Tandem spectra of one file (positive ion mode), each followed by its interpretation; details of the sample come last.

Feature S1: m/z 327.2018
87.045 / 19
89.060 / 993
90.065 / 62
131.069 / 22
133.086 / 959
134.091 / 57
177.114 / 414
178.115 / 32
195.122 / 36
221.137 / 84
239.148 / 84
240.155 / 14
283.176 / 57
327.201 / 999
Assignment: [M+H]+ of C14H30O8: heptaethylene glycol, OCCOCCOCCOCCOCCOCCOCCO. Estimated probability 0.96. Retention time: 2.3 min.
Possible structures for C14H30O8 [M+H]+ (probability): heptaethylene glycol, OCCOCCOCCOCCOCCOCCOCCO 96%; something else 4%
Peak formulas, by exact mass: 327.201 C14H31O8+ precursor; 283.176 C12H27O7+ (C2H4O lost); 239.148 C10H23O6+ (*OCCOCCOCCOCCOCCO); 221.137 C10H21O5+ (*CCOCCOCCOCCOCCO); 89.060 C4H9O2+ (*CCOCCO)

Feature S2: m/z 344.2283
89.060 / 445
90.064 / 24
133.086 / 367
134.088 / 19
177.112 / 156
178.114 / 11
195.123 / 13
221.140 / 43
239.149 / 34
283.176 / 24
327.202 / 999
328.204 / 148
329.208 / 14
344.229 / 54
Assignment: [M+NH4]+ of C14H30O8: heptaethylene glycol, OCCOCCOCCOCCOCCOCCOCCO. Estimated probability 0.97. Retention time: 2.3 min.
Possible structures for C14H30O8 [M+NH4]+ (probability): heptaethylene glycol, OCCOCCOCCOCCOCCOCCOCCO 97%; something else 3%
Peak formulas, by exact mass: 344.229 C14H34NO8+ precursor; 327.202 C14H31O8+ (NH3 lost); 177.112 C8H17O4+ (*CCOCCOCCOCCO); 89.060 C4H9O2+ (*CCOCCO)

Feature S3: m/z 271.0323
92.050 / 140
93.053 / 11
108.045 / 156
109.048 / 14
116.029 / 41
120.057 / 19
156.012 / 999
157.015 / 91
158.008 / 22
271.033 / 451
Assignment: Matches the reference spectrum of sulfamethizole. Formula C9H10N4O2S2, ion [M+H]+, structure Cc1nnc(NS(=O)(=O)c2ccc(N)cc2)s1. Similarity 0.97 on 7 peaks. Retention time: 2.5 min.
Peak formulas, by exact mass: 271.033 C9H11N4O2S2+ precursor; 156.012 C6H6NO2S+ (*S(=O)(=O)c1ccc(N)cc1); 108.045 C6H6NO+; 92.050 C6H6N+ (*c1ccc(N)cc1)

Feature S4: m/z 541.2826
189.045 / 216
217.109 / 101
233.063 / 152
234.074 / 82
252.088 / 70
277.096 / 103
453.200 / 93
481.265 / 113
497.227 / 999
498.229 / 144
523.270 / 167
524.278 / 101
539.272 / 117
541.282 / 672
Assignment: Formula only (level 4): C25H33FN10O3, [M+H]+. Retention time: 2.7 min.
Peak formulas, by exact mass: 541.282 C25H34FN10O3+ precursor; 524.278 C25H33FN10O2+•; 523.270 C25H32FN10O2+ (H2O lost); 497.227 C23H28FN9O3+•; 481.265 C24H33N8O3+ (CHFN2 lost)

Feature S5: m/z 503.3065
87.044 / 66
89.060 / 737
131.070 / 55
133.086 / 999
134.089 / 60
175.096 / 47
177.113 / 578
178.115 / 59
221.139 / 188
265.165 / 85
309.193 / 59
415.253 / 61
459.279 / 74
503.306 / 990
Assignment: Level 2: undecaethylene glycol | C22H46O12 | [M+H]+ | OCCOCCOCCOCCOCCOCCOCCOCCOCCOCCOCCO. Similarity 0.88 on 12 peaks. Retention time: 2.8 min.
Peak formulas, by exact mass: 503.306 C22H47O12+ precursor; 265.165 C12H25O6+ (*CCOCCOCCOCCOCCOCCO); 177.113 C8H17O4+ (*CCOCCOCCOCCO); 175.096 C8H15O4+; 131.070 C6H11O3+; 89.060 C4H9O2+ (*CCOCCO); 87.044 C4H7O2+

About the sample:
Organism or sample type: Homo sapiens
MS platform: maXis impact HD
Preparation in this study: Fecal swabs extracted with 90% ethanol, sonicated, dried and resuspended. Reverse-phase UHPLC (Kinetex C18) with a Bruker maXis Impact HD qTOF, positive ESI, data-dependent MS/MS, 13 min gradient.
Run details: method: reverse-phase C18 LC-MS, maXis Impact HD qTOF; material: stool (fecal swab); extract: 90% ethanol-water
Dataset: American Gut Phase 1 - Metabolomics
